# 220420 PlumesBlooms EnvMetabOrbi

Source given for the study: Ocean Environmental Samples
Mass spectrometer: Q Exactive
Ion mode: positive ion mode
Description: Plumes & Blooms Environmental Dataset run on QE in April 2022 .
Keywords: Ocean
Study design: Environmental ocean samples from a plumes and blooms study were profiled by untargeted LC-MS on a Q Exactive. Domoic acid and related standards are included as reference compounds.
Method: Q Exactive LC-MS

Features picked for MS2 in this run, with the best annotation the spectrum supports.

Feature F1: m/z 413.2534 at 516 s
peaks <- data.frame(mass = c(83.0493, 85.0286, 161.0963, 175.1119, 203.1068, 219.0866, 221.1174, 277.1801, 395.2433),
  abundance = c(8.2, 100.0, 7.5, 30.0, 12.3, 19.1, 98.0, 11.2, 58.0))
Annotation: Best ion formula, uncertain: C22H37O7+.

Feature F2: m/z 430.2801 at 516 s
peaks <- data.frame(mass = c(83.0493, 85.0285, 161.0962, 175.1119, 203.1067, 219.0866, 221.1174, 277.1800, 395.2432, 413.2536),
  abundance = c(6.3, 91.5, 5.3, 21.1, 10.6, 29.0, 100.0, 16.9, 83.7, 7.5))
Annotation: Ion formula C22H40NO7+; adduct and structure open.

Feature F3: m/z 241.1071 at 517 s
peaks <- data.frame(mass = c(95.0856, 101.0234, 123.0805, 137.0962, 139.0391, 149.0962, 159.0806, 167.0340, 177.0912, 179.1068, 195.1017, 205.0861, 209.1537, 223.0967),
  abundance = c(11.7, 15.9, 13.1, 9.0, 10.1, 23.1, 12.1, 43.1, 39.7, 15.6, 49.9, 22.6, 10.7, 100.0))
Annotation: C12H17O5+; most likely C12H16O5 as [M+H]+. No structure assigned.

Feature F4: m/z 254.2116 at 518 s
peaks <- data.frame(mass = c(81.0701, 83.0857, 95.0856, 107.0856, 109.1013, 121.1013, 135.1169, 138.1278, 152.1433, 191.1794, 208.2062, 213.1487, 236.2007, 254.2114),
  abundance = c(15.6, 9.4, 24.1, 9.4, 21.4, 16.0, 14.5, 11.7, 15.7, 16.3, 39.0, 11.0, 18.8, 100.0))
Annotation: Ion formula C15H28NO2+; adduct and structure open.

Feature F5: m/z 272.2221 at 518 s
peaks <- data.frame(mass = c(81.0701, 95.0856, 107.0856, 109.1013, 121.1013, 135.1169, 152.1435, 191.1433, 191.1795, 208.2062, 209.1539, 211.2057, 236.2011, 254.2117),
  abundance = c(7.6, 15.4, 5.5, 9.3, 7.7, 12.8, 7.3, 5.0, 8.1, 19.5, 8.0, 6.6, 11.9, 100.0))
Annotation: C15H30NO3+; most likely C15H29NO3 as [M+H]+. No structure assigned.
Possible structures for C15H29NO3 [M+H]+ (probability): 15-amino-15-oxopentadecanoic acid, NC(=O)CCCCCCCCCCCCCC(=O)O (in silico): 16%; something else: 84%

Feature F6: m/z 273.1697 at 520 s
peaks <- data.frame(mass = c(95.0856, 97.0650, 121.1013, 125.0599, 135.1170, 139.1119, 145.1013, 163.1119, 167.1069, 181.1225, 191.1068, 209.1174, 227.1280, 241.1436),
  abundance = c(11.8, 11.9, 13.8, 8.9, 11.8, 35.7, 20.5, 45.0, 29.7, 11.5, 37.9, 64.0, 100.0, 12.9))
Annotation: C14H25O5+; most likely C14H24O5 as [M+H]+. No structure assigned.

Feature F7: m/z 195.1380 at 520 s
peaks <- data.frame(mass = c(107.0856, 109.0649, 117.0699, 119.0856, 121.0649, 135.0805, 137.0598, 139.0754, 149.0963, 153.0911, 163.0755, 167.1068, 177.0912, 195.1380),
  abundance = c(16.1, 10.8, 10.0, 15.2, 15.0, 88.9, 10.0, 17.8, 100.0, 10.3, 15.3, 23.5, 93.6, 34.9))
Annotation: Ion formula C12H19O2+; adduct and structure open.

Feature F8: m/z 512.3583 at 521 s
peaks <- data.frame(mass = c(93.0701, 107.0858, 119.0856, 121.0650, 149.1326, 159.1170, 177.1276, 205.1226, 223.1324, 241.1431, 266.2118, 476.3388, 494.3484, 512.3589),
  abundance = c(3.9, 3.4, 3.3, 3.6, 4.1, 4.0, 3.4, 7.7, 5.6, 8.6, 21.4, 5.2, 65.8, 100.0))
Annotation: C28H50NO7+; most likely C28H49NO7 as [M+H]+. No structure assigned.

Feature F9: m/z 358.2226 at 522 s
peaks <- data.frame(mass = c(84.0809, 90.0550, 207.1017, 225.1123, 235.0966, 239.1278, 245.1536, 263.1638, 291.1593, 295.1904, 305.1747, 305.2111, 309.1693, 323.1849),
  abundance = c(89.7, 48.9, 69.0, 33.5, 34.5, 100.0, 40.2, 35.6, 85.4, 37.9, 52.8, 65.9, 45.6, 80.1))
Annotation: Ion formula C18H32NO6+; adduct and structure open.

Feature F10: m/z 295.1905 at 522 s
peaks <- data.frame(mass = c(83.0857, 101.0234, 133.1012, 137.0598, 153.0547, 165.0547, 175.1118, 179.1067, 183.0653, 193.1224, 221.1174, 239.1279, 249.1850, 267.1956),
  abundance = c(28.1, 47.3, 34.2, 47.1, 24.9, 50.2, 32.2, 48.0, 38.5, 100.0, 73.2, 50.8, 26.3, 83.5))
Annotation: Ion formula C17H27O4+; adduct and structure open. May be an in-source fragment of F9.

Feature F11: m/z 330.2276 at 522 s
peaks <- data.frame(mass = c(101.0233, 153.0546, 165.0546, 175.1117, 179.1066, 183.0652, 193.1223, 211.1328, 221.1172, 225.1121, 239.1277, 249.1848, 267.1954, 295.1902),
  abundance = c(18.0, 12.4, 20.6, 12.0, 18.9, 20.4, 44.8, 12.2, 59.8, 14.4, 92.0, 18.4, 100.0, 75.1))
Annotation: C17H32NO5+; most likely C17H28O5 as [M+NH4]+. No structure assigned.

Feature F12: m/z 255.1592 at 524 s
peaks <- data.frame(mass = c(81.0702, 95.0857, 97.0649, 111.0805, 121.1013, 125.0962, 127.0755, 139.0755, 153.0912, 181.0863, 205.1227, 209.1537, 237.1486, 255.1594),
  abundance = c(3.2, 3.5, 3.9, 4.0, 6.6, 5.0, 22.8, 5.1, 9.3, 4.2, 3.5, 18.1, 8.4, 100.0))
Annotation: Ion formula C14H23O4+; adduct and structure open.

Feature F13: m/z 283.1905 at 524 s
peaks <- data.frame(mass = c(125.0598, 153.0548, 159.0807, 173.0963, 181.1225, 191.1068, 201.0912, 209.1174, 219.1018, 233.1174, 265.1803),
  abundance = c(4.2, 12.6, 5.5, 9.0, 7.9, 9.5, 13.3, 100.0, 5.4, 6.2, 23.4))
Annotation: C16H27O4+; most likely C16H26O4 as [M+H]+. No structure assigned.

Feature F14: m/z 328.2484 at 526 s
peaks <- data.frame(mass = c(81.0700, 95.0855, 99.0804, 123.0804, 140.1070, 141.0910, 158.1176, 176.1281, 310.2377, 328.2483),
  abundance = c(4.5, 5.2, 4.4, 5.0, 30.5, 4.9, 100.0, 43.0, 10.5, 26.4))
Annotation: Level 3: C18H33NO4 | [M+H]+ | CC(C)CC1NC(=O)CCCCCCCC(C)OC(=O)CC1O or isomer

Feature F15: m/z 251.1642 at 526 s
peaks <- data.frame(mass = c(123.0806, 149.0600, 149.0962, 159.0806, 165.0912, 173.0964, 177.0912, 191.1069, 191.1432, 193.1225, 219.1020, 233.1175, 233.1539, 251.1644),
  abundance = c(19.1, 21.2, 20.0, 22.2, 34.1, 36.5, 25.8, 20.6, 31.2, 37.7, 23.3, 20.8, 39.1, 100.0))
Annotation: Ion formula C15H23O3+; adduct and structure open.

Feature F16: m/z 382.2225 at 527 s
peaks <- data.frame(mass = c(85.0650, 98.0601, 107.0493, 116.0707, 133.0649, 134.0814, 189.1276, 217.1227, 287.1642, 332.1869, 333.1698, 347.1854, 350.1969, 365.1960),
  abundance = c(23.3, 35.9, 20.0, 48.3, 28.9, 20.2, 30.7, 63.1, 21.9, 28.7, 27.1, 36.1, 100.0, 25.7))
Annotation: Ion formula C20H32NO6+; adduct and structure open.

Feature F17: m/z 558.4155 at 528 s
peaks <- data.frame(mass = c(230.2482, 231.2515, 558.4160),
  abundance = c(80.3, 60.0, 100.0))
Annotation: Ion formula C34H56NO5+; adduct and structure open.

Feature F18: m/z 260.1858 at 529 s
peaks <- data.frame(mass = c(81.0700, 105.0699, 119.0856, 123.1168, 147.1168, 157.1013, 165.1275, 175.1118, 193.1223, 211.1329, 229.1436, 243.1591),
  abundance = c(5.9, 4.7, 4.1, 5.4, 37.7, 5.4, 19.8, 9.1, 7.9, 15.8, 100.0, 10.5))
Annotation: Ion formula C13H26NO4+; adduct and structure open.

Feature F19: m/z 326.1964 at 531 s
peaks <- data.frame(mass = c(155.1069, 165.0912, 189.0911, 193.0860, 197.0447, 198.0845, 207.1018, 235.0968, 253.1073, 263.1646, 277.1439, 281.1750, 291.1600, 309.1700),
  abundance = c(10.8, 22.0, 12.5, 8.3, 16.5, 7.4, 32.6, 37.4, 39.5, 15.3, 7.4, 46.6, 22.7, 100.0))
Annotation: C17H28NO5+; most likely C17H24O5 as [M+NH4]+. No structure assigned.

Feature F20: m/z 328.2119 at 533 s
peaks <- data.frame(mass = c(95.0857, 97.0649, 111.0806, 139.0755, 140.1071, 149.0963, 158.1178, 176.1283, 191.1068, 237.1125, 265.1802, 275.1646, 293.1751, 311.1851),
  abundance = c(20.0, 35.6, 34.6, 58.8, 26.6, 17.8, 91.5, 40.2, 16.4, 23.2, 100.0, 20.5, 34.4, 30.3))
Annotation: Ion formula C17H30NO5+; adduct and structure open.

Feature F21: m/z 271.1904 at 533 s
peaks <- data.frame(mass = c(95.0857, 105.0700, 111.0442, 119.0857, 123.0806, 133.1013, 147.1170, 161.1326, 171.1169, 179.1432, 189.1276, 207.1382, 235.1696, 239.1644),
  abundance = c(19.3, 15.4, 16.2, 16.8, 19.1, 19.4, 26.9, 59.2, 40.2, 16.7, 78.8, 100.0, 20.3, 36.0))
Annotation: C15H27O4+; most likely C15H26O4 as [M+H]+. No structure assigned. Likely class: Fatty Acyls.
Possible structures for C15H26O4 [M+H]+ (probability): COC(=O)CCC=CCCCCCCCC(=O)OC (in silico): 6%; dimethyl 6-methylidenedodecanedioate, C=C(CCCCCC(=O)OC)CCCCC(=O)OC: 5%; something else: 89%

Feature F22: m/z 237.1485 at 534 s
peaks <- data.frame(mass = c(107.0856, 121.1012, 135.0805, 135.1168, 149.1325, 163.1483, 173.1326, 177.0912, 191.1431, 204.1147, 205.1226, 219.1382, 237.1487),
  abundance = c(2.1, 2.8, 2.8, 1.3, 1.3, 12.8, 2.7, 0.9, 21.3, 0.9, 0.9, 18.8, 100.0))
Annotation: Level 3: related to the [M+H]+ ion of Terrecyclic Acid, C=C1C(=O)CC2C3CCC(C(=O)O)C12CC3(C)C, with -C (-12.0000 Da). Ion C14H21O3+, neutral C14H20O3. The formula is firmer than the structure.

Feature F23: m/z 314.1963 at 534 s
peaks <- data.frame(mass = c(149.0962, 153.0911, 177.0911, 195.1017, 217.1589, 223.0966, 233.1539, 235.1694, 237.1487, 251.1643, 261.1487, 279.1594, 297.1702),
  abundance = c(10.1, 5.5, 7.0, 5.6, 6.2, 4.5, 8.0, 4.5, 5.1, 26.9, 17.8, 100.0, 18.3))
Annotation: C16H28NO5+; most likely C16H24O5 as [M+NH4]+. No structure assigned.

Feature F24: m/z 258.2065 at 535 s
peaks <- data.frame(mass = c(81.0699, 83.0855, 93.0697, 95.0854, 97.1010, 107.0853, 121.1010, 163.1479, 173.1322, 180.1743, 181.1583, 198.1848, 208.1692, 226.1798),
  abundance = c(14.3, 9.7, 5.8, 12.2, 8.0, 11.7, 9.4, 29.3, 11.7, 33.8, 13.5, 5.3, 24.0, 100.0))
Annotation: Ion formula C14H28NO3+; adduct and structure open.

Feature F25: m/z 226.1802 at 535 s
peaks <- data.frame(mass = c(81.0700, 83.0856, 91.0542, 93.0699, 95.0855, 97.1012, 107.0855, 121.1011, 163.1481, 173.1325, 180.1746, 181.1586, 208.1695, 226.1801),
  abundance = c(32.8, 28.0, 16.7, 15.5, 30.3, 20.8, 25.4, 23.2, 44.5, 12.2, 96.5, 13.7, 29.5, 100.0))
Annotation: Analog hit: Brassylic acid | O=C(O)CCCCCCCCCCCC(=O)O | [M+H-H2O]+ | delta -0.9840 | +HN -O. That gives C13H24NO2+. Most simply O replaced by NH (such as acid to amide), position undetermined. The scaffold is a hypothesis. Possibly an in-source product of F24.

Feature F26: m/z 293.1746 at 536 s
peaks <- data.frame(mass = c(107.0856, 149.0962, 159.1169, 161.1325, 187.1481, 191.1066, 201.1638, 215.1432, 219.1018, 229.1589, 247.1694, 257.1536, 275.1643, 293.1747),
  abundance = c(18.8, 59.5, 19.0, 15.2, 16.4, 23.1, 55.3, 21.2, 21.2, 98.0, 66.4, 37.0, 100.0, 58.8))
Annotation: Ion formula C17H25O4+; adduct and structure open. Possibly an in-source product of F20.

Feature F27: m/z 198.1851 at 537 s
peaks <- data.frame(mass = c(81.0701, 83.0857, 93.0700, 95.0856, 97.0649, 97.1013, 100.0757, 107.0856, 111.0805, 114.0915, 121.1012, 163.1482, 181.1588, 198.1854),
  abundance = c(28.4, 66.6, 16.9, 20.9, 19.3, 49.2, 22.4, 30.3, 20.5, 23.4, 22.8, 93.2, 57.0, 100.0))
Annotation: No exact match. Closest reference: 3-hydroxylauric acid, CCCCCCCCCC(O)CC(=O)O ([M+H-H2O]+ 199.1693), shifted by -0.9840 (+HN -O). That gives C12H24NO+. Reads as O replaced by NH (such as acid to amide).

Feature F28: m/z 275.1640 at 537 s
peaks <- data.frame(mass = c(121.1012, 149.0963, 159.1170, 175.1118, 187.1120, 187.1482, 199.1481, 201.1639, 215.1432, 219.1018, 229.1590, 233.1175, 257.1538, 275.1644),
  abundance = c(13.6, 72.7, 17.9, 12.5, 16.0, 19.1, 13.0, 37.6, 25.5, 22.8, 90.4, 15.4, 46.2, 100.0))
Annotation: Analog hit: Terrecyclic Acid | C=C1C(=O)CC2C3CCC(C(=O)O)C12CC3(C)C | [M+H]+ | delta +26.0157 | +C2H2. Ion C17H23O3+, neutral C17H22O3. Treat the relationship as a lead only. May be an in-source fragment of F26.

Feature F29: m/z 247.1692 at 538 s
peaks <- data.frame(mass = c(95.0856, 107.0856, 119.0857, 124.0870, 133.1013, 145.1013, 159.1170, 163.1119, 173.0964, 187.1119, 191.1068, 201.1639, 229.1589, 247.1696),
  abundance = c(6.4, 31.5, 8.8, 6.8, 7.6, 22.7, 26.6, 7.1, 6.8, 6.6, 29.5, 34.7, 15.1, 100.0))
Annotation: Ion formula C16H23O2+; adduct and structure open.

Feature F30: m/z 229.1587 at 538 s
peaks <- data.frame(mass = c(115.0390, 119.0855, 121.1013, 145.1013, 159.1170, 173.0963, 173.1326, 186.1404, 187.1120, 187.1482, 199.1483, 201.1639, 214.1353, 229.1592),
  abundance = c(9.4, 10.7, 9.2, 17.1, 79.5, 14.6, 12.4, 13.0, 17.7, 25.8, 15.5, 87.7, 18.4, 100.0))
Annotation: Ion formula C16H21O+; adduct and structure open. Possibly an in-source product of F26.

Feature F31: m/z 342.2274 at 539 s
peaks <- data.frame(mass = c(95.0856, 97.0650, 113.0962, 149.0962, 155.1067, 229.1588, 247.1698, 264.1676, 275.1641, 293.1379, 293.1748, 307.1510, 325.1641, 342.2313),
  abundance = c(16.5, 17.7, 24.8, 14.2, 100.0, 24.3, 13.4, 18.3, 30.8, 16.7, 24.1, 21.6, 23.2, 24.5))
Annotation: C18H32NO5+; most likely C18H28O5 as [M+NH4]+. No structure assigned.

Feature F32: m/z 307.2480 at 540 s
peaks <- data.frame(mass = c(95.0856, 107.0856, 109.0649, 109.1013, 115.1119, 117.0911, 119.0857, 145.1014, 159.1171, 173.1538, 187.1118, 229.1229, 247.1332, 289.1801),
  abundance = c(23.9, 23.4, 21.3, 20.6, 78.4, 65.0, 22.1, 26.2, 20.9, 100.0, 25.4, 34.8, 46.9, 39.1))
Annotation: C16H35O5+; most likely C16H34O5 as [M+H]+. No structure assigned.
Possible structures for C16H34O5 [M+H]+ (probability): CCCCOCC(C)OCC(C)OCC(C)OCC(C)O: 9%; 2-[2-[2-(2-butoxypropoxy)propoxy]propoxy]propan-1-ol, CCCCOC(C)COC(C)COC(C)COC(C)CO: 4%; something else: 87%

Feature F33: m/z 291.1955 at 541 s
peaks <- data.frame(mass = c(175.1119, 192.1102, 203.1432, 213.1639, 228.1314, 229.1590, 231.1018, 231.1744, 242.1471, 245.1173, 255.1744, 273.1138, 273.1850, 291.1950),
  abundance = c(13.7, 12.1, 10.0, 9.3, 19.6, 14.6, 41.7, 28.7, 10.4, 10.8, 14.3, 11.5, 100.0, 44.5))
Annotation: C18H27O3+; most likely C18H26O3 as [M+H]+. No structure assigned.
